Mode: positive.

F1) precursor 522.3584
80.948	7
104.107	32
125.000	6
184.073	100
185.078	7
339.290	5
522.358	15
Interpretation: The ion is C26H53NO7P+. Confidence 1.00. RT = 399 s

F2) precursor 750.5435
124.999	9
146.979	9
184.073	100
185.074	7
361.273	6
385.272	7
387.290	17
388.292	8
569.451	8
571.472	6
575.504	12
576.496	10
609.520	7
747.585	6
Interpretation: The ion is C43H77NO7P+. Class: Glycerophospholipids. Confidence 0.97. RT = 535 s

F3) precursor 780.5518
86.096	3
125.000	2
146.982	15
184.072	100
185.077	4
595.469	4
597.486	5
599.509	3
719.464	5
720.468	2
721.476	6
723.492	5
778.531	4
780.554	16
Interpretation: Likely formula C44H78NO8P ([M+H]+, ion C44H79NO8P+). Confidence 0.96. RT = 502 s

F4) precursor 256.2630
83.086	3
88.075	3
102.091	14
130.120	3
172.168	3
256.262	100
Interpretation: Likely formula C16H33NO ([M+H]+, ion C16H34NO+). Confidence 0.90. RT = 468 s.
Ranked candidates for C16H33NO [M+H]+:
  Palmitamide, CCCCCCCCCCCCCCCC(N)=O 0.23
  something else 0.77

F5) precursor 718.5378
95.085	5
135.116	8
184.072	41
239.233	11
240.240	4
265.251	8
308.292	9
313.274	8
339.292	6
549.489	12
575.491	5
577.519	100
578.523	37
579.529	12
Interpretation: The ion is C39H77NO8P+. Confidence 1.00. RT = 595 s

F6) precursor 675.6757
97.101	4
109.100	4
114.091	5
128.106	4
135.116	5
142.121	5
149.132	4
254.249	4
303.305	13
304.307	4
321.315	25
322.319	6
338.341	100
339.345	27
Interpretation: The ion is C44H87N2O2+. Confidence 0.99. RT = 554 s

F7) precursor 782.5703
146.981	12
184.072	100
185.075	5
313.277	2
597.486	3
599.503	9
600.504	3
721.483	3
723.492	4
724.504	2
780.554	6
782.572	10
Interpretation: Level 3: C42H82NO8P | [M+Na]+ | PC 34:1 or isomer. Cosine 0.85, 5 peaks. RT = 528 s

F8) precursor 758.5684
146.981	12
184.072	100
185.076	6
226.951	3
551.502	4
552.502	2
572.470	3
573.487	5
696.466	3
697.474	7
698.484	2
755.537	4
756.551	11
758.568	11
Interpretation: Likely formula C42H80NO8P ([M+H]+, ion C42H81NO8P+). Confidence 0.96. RT = 728 s

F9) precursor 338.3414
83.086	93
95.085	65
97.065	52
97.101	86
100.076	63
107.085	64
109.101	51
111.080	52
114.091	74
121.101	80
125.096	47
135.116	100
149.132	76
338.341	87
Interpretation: The ion is C22H44NO+. Confidence 1.00. RT = 554 s

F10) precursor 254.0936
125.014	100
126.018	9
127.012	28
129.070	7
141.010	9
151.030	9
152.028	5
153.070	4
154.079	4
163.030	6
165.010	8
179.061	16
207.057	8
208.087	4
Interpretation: The ion is C13H17ClNO2+. Confidence 0.98. RT = 227 s

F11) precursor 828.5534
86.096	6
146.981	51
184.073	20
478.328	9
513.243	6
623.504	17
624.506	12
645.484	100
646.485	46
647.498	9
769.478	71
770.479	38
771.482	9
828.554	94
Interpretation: The ion is C46H80NNaO8P+. Confidence 0.98. RT = 539 s

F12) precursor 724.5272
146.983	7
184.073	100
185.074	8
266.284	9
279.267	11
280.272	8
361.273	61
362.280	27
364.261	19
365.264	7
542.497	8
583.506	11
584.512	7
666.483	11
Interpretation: The ion is C41H75NO7P+. Confidence 0.99. RT = 516 s

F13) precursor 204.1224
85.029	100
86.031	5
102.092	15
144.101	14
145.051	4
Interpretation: [M]+ of C9H18NO4: Acetylcarnitine, CC(=O)OC(CC(=O)O)C[N+](C)(C)C. Confidence 0.94. RT = 19 s.
Ranked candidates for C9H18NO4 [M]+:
  Acetylcarnitine, CC(=O)OC(CC(=O)O)C[N+](C)(C)C 0.94
  something else 0.06

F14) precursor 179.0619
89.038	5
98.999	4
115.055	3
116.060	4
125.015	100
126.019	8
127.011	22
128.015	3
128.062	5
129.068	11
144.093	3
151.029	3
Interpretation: The ion is C11H12Cl+. May be an in-source fragment. Confidence 0.99. RT = 165 s

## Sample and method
Species: Mus musculus
MS platform: maXis
Study design: Untargeted LC-MS/MS metabolomics of mouse samples in a study of e-cigarette vapor exposure.
Sample metadata: method: C18 reversed-phase UHPLC, positive mode, maXis Impact; extract: methanol
Data set: SEED - - E-cig
Repository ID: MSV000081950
